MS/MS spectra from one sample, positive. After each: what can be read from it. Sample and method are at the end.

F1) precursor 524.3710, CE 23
strong (>30%): 104.1069 [C5H14NO+] 184.0732 [C5H15NO4P+] 524.3705 [C26H55NO7P+ (precursor)]
medium (5-30%): 506.3598 [C26H53NO6P+ (loss of H2O)]
weak (<5%): 86.0962 88.0182 119.1183 248.0196 258.1106 506.4070
Best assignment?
Level 3: LPC 18:0 | C26H54NO7P | [M+H]+. Eluted at 317 s.

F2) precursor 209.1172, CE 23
strong (>30%): 135.0804 [C9H11O+ (loss of C3H6O2)] 209.1172 [C12H17O3+ (precursor)]
weak (<5%): 111.0367 189.8942
Best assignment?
Composition C12H17O3+; not identified further. (p = 0.97). Eluted at 323 s.

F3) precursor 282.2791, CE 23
strong (>30%): 282.2790 [C18H36NO+ (precursor)]
medium (5-30%): 247.2418 [C18H31+ (loss of H2O + NH3)] 265.2524 [C18H33O+ (loss of NH3)]
weak (<5%): 57.0699 69.0698 81.0698 [C6H9+] 83.0855 [C6H11+] 95.0857 [C7H11+] 97.1010 [C7H13+] 100.0759 [C5H10NO+] 109.1009 [C8H13+] 111.1169 [C8H15+] 114.0912 [C6H12NO+] 121.1012 [C9H13+] 123.1164 [C9H15+] 128.1068 [C7H14NO+] 135.1171 [C10H15+] 137.1321 [C10H17+] 142.1228 [C8H16NO+] 149.1323 [C11H17+] 156.1385 [C9H18NO+] 163.1479 177.1637 182.8474 183.2293 184.1702 [C11H22NO+ (loss of C7H14)] 212.2005 [C13H26NO+ (loss of C5H10)]
Best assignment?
C18H35NO, [M+H]+: FA 18:1 amide or an isomer (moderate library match). Compound class: fatty acid amide. Eluted at 323 s.

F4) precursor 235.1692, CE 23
strong (>30%): 235.1691 [C15H23O2+ (precursor)]
weak (<5%): 72.9938 95.0855 [C7H11+] 135.0810 [C9H11O+] 192.9359
What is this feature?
Composition C15H23O2+; not identified further. Possibly formed in the source. (p = 0.99). Eluted at 328 s.

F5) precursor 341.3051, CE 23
strong (>30%): 341.3053 [C21H41O3+ (precursor)]
weak (<5%): 56.0316 57.0336 [C3H5O+] 57.0699 [C4H9+] 62.9939 71.0855 [C5H11+] 72.0344 81.0699 [C6H9+] 85.1011 [C6H13+] 95.0855 [C7H11+] 97.1013 [C7H13+] 99.0804 [C6H11O+] 109.1008 [C8H13+] 111.1167 [C8H15+] 123.1168 [C9H15+] 127.1118 [C8H15O+] 148.9590 170.1500 173.0961 200.9761 258.1708 259.1733 267.2693 283.2614 285.2789 [C18H37O2+ (loss of C3H4O)] 300.8911
Best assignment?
Composition C21H41O3+; not identified further. Likely class: Glycerolipids. (p = 1.00). Eluted at 329 s.

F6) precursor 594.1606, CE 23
strong (>30%): 89.0595 [C4H9O2+] 184.0736 [C7H15KNO2+] 577.1353 [C22H34KO13S+ (loss of NH3)]
medium (5-30%): 76.9930 276.2985 296.2568 301.2759 542.8796 543.4608
Identity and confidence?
Level 4: C22H37KNO13S+. Eluted at 332 s.

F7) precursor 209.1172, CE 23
strong (>30%): 135.0804 [C9H11O+ (loss of C3H6O2)] 209.1171 [C12H17O3+ (precursor)]
weak (<5%): 55.9068 81.0697 94.0915 95.8582 97.8730 107.0857 113.8516 149.0234 149.1323
Identity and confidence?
Composition C12H17O3+; not identified further. (p = 0.99). Eluted at 333 s.

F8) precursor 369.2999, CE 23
strong (>30%): 369.2997 [C22H41O4+ (precursor)]
medium (5-30%): 57.0699 [C4H9+] 81.0699 [C6H9+] 127.1117 [C8H15O+]
weak (<5%): 52.8980 98.8701 99.0804 [C6H11O+] 109.1011 [C8H13+] 153.0542 [C8H9O3+] 153.8505 313.1167
What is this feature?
Composition C22H41O4+; not identified further. Likely class: Fatty Acyls. (p = 1.00). Eluted at 345 s.

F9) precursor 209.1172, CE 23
strong (>30%): 135.0804 [C9H11O+ (loss of C3H6O2)] 209.1171 [C12H17O3+ (precursor)]
medium (5-30%): 149.0233
What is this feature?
Composition C12H17O3+; not identified further. (p = 0.99). Eluted at 347 s.

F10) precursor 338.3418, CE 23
strong (>30%): 338.3417 [C22H44NO+ (precursor)]
medium (5-30%): 303.3047 [C22H39+ (loss of H2O + NH3)] 321.3152 [C22H41O+ (loss of NH3)]
weak (<5%): 57.0699 [C4H9+] 71.0855 [C5H11+] 81.0698 [C6H9+] 83.0855 [C6H11+] 95.0856 [C7H11+] 97.1011 [C7H13+] 100.0758 [C5H10NO+] 109.1013 [C8H13+] 111.1168 [C8H15+] 114.0912 [C6H12NO+] 123.1169 [C9H15+] 125.1325 [C9H17+] 128.1070 [C7H14NO+] 135.1168 [C10H15+] 142.1227 [C8H16NO+] 149.1325 [C11H17+] 156.1381 [C9H18NO+] 163.1479 [C12H19+] 170.1540 [C10H20NO+] 184.1697 [C11H22NO+] 198.1852 [C12H24NO+] 212.2009 [C13H26NO+] 226.2166 [C14H28NO+] 254.2478 [C16H32NO+ (loss of C6H12)] 282.2795 [C18H36NO+ (loss of C4H8)]
Best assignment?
Ion C22H44NO+, likely [M+H]+ of C22H43NO; structure open. Likely class: Fatty Acyls. (p = 1.00). Eluted at 353 s.

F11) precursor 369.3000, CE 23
strong (>30%): 369.2997 [C22H41O4+ (precursor)]
medium (5-30%): 57.0699 [C4H9+] 81.0699 [C6H9+] 127.1117 [C8H15O+]
weak (<5%): 50.0449 72.9942 75.9808 99.0802 [C6H11O+] 105.8773 109.1012 [C8H13+] 137.0782 155.1429 [C10H19O+] 179.1766 222.1353 283.8836
What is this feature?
Composition C22H41O4+; not identified further. Likely class: Fatty Acyls. Possibly formed in the source. (p = 1.00). Eluted at 355 s.

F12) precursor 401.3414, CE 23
strong (>30%): 383.3310 [C27H43O+ (loss of H2O)] 401.3411 [C27H45O2+ (precursor)]
medium (5-30%): 365.3201 [C27H41+ (loss of 2 H2O)]
weak (<5%): 71.0854 83.0855 95.0854 [C7H11+] 103.0463 111.0800 125.1325 133.1664 146.9544 149.1331 157.1013 159.1168 175.1120 [C12H15O+] 189.1269 203.1434 217.1593 257.1903 [C18H25O+] 325.2888 329.2840 [C23H37O+ (loss of C4H8O)] 355.3352 [C26H43+ (loss of CH2O2)] 384.3338
Annotation?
Composition C27H45O2+; not identified further. Likely class: Steroids and steroid derivatives. (p = 1.00). Eluted at 357 s.

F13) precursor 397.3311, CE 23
strong (>30%): 397.3311 [C24H45O4+ (precursor)]
medium (5-30%): 57.0699 [C4H9+] 81.0700 [C6H9+] 127.1116 [C8H15O+] 155.1430 [C10H19O+]
weak (<5%): 71.0855 [C5H11+] 74.0965 79.0542 [C6H7+] 81.0352 85.1011 [C6H13+] 95.0854 [C7H11+] 99.0803 [C6H11O+] 109.1010 [C8H13+] 204.8106
What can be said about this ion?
Composition C24H45O4+; not identified further. Likely class: Fatty Acyls. Possibly formed in the source. (p = 0.99). Eluted at 359 s.

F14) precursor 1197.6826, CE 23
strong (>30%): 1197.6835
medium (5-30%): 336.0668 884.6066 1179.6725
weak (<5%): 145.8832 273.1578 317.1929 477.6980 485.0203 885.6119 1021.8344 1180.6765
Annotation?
Unassigned. Eluted at 360 s.

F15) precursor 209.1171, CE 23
strong (>30%): 135.0804 [C9H11O+ (loss of C3H6O2)] 209.1172 [C12H17O3+ (precursor)]
medium (5-30%): 149.0235
weak (<5%): 167.0328
Which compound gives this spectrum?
Composition C12H17O3+; not identified further. (p = 0.99). Eluted at 363 s.

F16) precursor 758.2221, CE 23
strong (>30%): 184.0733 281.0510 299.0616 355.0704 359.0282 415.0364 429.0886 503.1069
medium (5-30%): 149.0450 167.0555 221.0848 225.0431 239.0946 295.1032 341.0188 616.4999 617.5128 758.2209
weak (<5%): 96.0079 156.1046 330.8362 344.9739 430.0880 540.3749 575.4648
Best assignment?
Unknown. Eluted at 365 s.

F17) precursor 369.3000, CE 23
strong (>30%): 57.0699 [C4H9+] 81.0698 [C6H9+] 127.1117 [C8H15O+] 128.1149
medium (5-30%): 58.0733 71.0854 [C5H11+] 82.0732 99.0804 [C6H11O+] 100.0836 109.1010 [C8H13+] 110.1047 268.9818 269.2709 330.0433 355.0686 369.2997 [C22H41O4+ (precursor)]
weak (<5%): 150.8233
What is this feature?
Composition C22H41O4+; not identified further. Likely class: Fatty Acyls. Possibly formed in the source. (p = 0.96). Eluted at 367 s.

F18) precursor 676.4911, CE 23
strong (>30%): 184.0731 [C5H15NO4P+]
medium (5-30%): 676.4909 [C36H71NO8P+ (precursor)]
Which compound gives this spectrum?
Ion C36H71NO8P+, likely [M+H]+ of C36H70NO8P; structure open. Likely class: Glycerophospholipids. (p = 0.99). Eluted at 369 s.

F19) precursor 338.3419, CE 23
strong (>30%): 338.3418 [C22H44NO+ (precursor)]
medium (5-30%): 303.3045 [C22H39+ (loss of H2O + NH3)] 321.3153 [C22H41O+ (loss of NH3)]
weak (<5%): 57.0699 [C4H9+] 69.0698 [C5H9+] 71.0854 [C5H11+] 81.0698 [C6H9+] 83.0856 [C6H11+] 95.0855 [C7H11+] 97.1012 [C7H13+] 109.1012 [C8H13+] 111.1167 [C8H15+] 114.0913 [C6H12NO+] 121.1011 [C9H13+] 123.1165 [C9H15+] 125.0962 [C8H13O+] 128.1068 [C7H14NO+] 135.1168 [C10H15+] 142.1225 [C8H16NO+] 149.1326 [C11H17+] 153.1274 [C10H17O+] 163.1485 [C12H19+] 177.1645 [C13H21+] 184.1694 [C11H22NO+] 212.2015 [C13H26NO+] 226.2168 [C14H28NO+] 254.2475 [C16H32NO+ (loss of C6H12)] 282.2793 [C18H36NO+ (loss of C4H8)]
Identity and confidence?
Ion C22H44NO+, likely [M+H]+ of C22H43NO; structure open. Likely class: Fatty Acyls. (p = 1.00). Eluted at 375 s.

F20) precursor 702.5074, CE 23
strong (>30%): 184.0733 [C5H15NO4P+]
medium (5-30%): 702.5087 [C38H73NO8P+ (precursor)]
Identity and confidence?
PC 30:2, C38H72NO8P, [M+H]+; phosphatidylcholine by its class-specific fragments. Eluted at 375 s.

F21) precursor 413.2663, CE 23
strong (>30%): 413.2663 [C19H42O7P+ (precursor)]
medium (5-30%): 301.1408 [C11H26O7P+]
weak (<5%): 189.0155 [C3H10O7P+] 246.2629 266.9064 301.2493 312.7553 313.2571 402.0928
What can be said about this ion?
Composition C19H42O7P+; not identified further. Possibly formed in the source. (p = 0.95). Eluted at 379 s.

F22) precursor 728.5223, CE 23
strong (>30%): 184.0733 [C5H15NO4P+]
medium (5-30%): 728.5231 [C40H75NO8P+ (precursor)]
Best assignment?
Lipid: PC 32:3 (C40H74NO8P, [M+H]+). Eluted at 385 s.

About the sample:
Sample origin: Homo sapiens
Acquired on: Thermo Orbitrap Exploris 240
Strain: HFF-hTERT fibroblasts
Treatment: mock infection
Time: 24 hours post infection
Material: cultured fibroblast cells
This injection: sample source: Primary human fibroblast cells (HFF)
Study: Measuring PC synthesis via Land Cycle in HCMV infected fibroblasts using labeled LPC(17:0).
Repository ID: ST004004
